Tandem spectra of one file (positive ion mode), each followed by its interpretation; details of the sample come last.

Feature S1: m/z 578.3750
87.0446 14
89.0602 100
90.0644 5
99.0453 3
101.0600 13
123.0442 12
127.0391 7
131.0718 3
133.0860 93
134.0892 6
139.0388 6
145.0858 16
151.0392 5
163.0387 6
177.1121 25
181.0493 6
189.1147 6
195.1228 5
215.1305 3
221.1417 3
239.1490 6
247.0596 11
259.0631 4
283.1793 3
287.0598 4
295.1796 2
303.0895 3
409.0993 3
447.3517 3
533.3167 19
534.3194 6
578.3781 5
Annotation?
Ion formula C25H56NO13+; adduct and structure open. RT = 2.3 min.
Annotated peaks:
  578.3781: precursor
  533.3167: C23H49O13+ loss of C2H7N
  247.0596: C13H11O5+
  239.1490: C10H23O6+
  195.1228: C8H19O5+
  181.0493: C9H9O4+
  177.1121: C8H17O4+
  163.0387: C9H7O3+
  151.0392: C8H7O3+
  145.0858: C7H13O3+
  139.0388: C7H7O3+
  133.0860: C6H13O3+
  127.0391: C6H7O3+
  123.0442: C7H7O2+
  101.0600: C5H9O2+
  89.0602: C4H9O2+
  87.0446: C4H7O2+

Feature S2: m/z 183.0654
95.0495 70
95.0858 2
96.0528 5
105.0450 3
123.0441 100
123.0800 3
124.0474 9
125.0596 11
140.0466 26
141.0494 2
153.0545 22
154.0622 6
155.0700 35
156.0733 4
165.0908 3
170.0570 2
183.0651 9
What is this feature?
Ion C9H11O4+, likely [M+H]+ of C9H10O4; structure open. RT = 2.3 min.
Chance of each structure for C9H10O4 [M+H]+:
  29% Syringaldehyde, COc1cc(C=O)cc(OC)c1O
  3% 5-hydroxy-2,4-dimethoxybenzaldehyde, COc1cc(OC)c(C=O)cc1O
  3% 4-hydroxy-2,5-dimethoxybenzaldehyde, COc1cc(C=O)c(OC)cc1O
  65% other
Annotated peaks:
  183.0651: precursor
  155.0700: C8H11O3+ loss of CO
  153.0545: C8H9O3+ loss of CH2O
  140.0466: C7H8O3+•
  125.0596: C7H9O2+ loss of C2H2O2
  123.0441: C7H7O2+ loss of C2H4O2
  95.0495: C6H7O+ loss of C3H4O3

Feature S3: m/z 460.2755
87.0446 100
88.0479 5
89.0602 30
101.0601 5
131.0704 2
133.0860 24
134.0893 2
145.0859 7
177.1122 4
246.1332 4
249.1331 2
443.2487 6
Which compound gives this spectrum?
Ion C19H42NO11+, likely [M+NH4]+ of C19H38O11; structure open. RT = 2.4 min.
Annotated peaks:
  443.2487: C19H39O11+ loss of NH3
  246.1332: C11H20NO5+
  177.1122: C8H17O4+
  145.0859: C7H13O3+
  133.0860: C6H13O3+
  101.0601: C5H9O2+
  89.0602: C4H9O2+
  87.0446: C4H7O2+

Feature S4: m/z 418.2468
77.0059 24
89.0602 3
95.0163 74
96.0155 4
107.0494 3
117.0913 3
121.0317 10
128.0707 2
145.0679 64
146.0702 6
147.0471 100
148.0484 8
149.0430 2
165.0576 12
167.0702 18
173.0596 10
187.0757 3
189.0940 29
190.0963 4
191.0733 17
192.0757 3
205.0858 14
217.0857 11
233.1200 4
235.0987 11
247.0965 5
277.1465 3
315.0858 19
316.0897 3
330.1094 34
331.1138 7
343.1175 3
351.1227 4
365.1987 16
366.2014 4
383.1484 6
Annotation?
No annotation. RT = 2.3 min

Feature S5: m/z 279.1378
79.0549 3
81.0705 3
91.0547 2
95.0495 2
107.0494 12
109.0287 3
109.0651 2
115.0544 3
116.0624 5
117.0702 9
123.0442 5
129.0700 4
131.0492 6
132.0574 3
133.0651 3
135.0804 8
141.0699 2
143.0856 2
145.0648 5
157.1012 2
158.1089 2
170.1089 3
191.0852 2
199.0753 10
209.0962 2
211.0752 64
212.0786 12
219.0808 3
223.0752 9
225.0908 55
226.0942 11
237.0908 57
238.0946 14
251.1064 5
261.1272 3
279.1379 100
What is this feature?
Ion formula C19H19O2+; adduct and structure open. RT = 2.4 min.
Annotated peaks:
  279.1379: precursor
  261.1272: C19H17O+ loss of H2O
  251.1064: C17H15O2+ loss of C2H4
  237.0908: C16H13O2+ loss of C3H6
  225.0908: C15H13O2+ loss of C4H6
  223.0752: C15H11O2+ loss of C4H8
  219.0808: C16H11O+ loss of C3H8O
  211.0752: C14H11O2+ loss of C5H8
  199.0753: C13H11O2+ loss of C6H8
  145.0648: C10H9O+
  135.0804: C9H11O+
  133.0651: C9H9O+
  131.0492: C9H7O+
  129.0700: C10H9+
  123.0442: C7H7O2+
  117.0702: C9H9+
  115.0544: C9H7+
  109.0287: C6H5O2+
  107.0494: C7H7O+
  81.0705: C6H9+
  79.0549: C6H7+

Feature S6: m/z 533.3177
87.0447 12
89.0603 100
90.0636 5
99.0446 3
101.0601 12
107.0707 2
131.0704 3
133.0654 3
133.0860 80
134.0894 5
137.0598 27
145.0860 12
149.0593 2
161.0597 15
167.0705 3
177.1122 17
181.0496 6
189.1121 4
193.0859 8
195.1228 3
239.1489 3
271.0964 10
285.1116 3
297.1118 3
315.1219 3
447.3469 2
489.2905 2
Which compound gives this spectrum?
Ion C23H49O13+, likely [M+H]+ of C23H48O13; structure open. RT = 2.3 min.
Annotated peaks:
  271.0964: C16H15O4+
  193.0859: C11H13O3+
  181.0496: C9H9O4+
  177.1122: C8H17O4+
  161.0597: C10H9O2+
  145.0860: C7H13O3+
  137.0598: C8H9O2+
  133.0860: C6H13O3+
  101.0601: C5H9O2+
  89.0603: C4H9O2+
  87.0447: C4H7O2+

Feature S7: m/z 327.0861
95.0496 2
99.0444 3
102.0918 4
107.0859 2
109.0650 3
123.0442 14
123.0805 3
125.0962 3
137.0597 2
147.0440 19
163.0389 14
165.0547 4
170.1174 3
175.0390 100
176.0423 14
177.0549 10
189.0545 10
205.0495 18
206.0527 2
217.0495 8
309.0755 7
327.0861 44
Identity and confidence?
Ion formula C18H15O6+; adduct and structure open. Class: Flavonoids. RT = 2.4 min.
Annotated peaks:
  327.0861: precursor
  309.0755: C18H13O5+ loss of H2O
  217.0495: C12H9O4+
  205.0495: C11H9O4+
  189.0545: C11H9O3+
  177.0549: C10H9O3+
  175.0390: C10H7O3+
  163.0389: C9H7O3+
  147.0440: C9H7O2+
  123.0442: C7H7O2+

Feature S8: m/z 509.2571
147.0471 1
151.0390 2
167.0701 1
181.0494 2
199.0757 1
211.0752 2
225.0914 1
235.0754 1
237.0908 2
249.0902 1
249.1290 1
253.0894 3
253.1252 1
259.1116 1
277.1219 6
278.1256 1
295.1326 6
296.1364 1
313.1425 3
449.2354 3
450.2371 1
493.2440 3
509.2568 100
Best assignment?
No annotation. RT = 2.5 min

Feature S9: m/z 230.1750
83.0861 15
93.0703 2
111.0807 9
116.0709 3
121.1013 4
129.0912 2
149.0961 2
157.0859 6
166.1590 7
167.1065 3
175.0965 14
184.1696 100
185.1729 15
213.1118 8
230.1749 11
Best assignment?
Ion C12H24NO3+, likely [M+H]+ of C12H23NO3; structure open. RT = 2.3 min.
Annotated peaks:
  230.1749: precursor
  184.1696: C11H22NO+ loss of CH2O2
  166.1590: C11H20N+ loss of CH2O2 + H2O
  157.0859: C8H13O3+ loss of C4H11N
  121.1013: C9H13+
  111.0807: C7H11O+
  83.0861: C6H11+

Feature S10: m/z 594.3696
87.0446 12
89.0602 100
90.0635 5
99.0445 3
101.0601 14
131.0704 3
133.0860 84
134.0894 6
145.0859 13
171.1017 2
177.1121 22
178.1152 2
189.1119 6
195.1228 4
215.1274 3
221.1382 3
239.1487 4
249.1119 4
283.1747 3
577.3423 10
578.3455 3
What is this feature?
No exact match. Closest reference: dodecaethylene glycol, OCCOCCOCCOCCOCCOCCOCCOCCOCCOCCOCCOCCO ([M+NH4]+ 564.3590), shifted by +30.0106 (+CH2O). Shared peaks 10, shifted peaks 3. That gives C25H52O14 ([M+NH4]+). Treat the relationship as a lead only. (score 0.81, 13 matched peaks). RT = 2.3 min.
Annotated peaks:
  577.3423: C25H53O14+ loss of NH3
  221.1382: C10H21O5+
  177.1121: C8H17O4+
  133.0860: C6H13O3+
  131.0704: C6H11O3+
  89.0602: C4H9O2+
  87.0446: C4H7O2+

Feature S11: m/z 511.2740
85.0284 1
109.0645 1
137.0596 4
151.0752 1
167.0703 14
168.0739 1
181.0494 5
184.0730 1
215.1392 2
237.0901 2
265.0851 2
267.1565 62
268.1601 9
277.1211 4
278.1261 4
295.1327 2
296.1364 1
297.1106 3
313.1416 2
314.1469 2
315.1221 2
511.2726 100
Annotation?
Not annotated. RT = 2.3 min

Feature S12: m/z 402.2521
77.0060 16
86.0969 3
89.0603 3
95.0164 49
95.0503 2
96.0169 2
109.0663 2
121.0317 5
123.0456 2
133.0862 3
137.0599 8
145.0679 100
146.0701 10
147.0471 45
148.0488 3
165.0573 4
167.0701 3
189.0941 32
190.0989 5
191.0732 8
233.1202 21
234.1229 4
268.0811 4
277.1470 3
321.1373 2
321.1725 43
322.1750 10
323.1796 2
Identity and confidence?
Unknown. RT = 2.2 min

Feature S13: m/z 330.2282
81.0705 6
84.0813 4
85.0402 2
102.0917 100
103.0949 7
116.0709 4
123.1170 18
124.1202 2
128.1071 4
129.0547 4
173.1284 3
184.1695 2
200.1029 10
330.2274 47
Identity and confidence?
Ion C17H32NO5+, likely [M+H]+ of C17H31NO5; structure open. RT = 2.2 min.
Chance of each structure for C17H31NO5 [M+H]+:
  20% CCOC(=O)CCC(=O)OC1CC(C)(C)N(CCO)C(C)(C)C1 (in silico)
  3% CCOC(=O)CCC(=O)OC(C)N1C(C)(C)CC(O)CC1(C)C
  77% other
Annotated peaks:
  330.2274: precursor
  129.0547: C6H9O3+
  123.1170: C9H15+
  102.0917: C5H12NO+
  81.0705: C6H9+

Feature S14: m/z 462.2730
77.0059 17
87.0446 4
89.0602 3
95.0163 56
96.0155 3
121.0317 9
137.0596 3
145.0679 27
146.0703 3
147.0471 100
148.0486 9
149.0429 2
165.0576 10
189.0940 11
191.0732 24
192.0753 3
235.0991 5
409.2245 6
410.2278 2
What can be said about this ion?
Not annotated. RT = 2.4 min

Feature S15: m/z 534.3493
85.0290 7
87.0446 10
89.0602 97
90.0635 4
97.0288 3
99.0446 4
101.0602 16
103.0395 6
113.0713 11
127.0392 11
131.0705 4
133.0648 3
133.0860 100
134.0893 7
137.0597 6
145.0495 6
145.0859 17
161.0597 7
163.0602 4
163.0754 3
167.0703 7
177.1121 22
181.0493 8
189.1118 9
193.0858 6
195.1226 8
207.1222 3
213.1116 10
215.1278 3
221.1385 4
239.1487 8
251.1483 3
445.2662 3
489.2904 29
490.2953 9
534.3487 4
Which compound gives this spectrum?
Best ion formula, uncertain: C23H52NO12+. RT = 2.2 min.
Annotated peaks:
  534.3487: precursor
  489.2904: C21H45O12+ loss of C2H7N
  239.1487: C10H23O6+
  213.1116: C11H17O4+
  195.1226: C8H19O5+
  193.0858: C11H13O3+
  189.1118: C9H17O4+
  181.0493: C9H9O4+
  177.1121: C8H17O4+
  167.0703: C9H11O3+
  161.0597: C10H9O2+
  145.0859: C7H13O3+
  145.0495: C6H9O4+
  137.0597: C8H9O2+
  133.0860: C6H13O3+
  131.0705: C6H11O3+
  127.0392: C6H7O3+
  103.0395: C4H7O3+
  101.0602: C5H9O2+
  89.0602: C4H9O2+
  87.0446: C4H7O2+
  85.0290: C4H5O2+

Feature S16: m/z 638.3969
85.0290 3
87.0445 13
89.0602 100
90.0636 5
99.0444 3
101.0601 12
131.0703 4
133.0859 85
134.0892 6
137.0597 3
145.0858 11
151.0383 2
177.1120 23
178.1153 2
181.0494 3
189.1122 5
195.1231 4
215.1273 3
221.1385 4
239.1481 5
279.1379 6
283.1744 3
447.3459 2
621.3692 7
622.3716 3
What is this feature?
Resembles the [M+NH4]+ spectrum of HO-PEG13-OH (OCCOCCOCCOCCOCCOCCOCCOCCOCCOCCOCCOCCOCCO, m/z 608.3852); the precursor differs by +CH2O. (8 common, 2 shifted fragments) Likely C27H56O15, observed as [M+NH4]+. The link is tentative. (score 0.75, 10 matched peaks). RT = 2.4 min.
Annotated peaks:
  221.1385: C10H21O5+
  177.1120: C8H17O4+
  133.0859: C6H13O3+
  89.0602: C4H9O2+
  87.0445: C4H7O2+

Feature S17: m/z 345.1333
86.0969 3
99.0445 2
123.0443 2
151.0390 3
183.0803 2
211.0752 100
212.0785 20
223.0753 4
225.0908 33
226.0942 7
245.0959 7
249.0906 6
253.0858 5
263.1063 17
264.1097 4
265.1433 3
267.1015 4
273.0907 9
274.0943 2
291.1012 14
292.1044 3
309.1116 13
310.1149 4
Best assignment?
Ion C19H21O6+, likely [M+H]+ of C19H20O6; structure open. RT = 2.4 min.
Chance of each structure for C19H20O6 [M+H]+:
  13% carpinontriol B, O=C1CCc2ccc(O)c(c2)-c2cc(ccc2O)CC(O)C(O)C1O
  11% Carpinontriol A, O=C1CC(O)C(O)Cc2ccc(O)c(c2)-c2cc(ccc2O)CC1O
  4% O=C1CC(O)Cc2ccc(O)c(c2)-c2cc(ccc2O)CC(O)C1O
  72% other
Annotated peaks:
  309.1116: C19H17O4+ loss of 2 H2O
  291.1012: C19H15O3+ loss of 3 H2O
  273.0907: C19H13O2+ loss of H8O4
  263.1063: C18H15O2+ loss of CH6O4
  253.0858: C16H13O3+ loss of C3H8O3
  249.0906: C17H13O2+ loss of C2H8O4
  245.0959: C18H13O+
  225.0908: C15H13O2+
  223.0753: C15H11O2+
  211.0752: C14H11O2+

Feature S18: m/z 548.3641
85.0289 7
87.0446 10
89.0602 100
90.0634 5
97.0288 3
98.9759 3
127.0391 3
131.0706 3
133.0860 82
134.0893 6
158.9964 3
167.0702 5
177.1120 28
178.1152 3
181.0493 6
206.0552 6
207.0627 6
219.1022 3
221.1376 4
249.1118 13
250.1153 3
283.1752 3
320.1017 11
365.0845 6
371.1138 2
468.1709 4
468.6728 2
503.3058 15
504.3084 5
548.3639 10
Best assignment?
Ion C24H54NO12+, likely [M+NH4]+ of C24H50O12; structure open. Class: Organooxygen compounds. RT = 2.4 min.
Chance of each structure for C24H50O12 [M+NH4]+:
  13% CCOCCOCCOCCOCCOCCOCCOCCOCCOCCOCCOCCO (in silico)
  87% other
Annotated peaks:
  548.3639: precursor
  503.3058: C22H47O12+ loss of C2H7N
  249.1118: C14H17O4+
  181.0493: C9H9O4+
  177.1120: C8H17O4+
  167.0702: C9H11O3+
  133.0860: C6H13O3+
  89.0602: C4H9O2+
  87.0446: C4H7O2+
  85.0289: C4H5O2+

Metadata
Organism or sample type: Homo sapiens
Mass spectrometer: Q Exactive
Preparation in this study: Skin swabs extracted and analysed by untargeted LC-MS/MS on a Q Exactive.
Material: skin swab
Title: MS Person Group 2
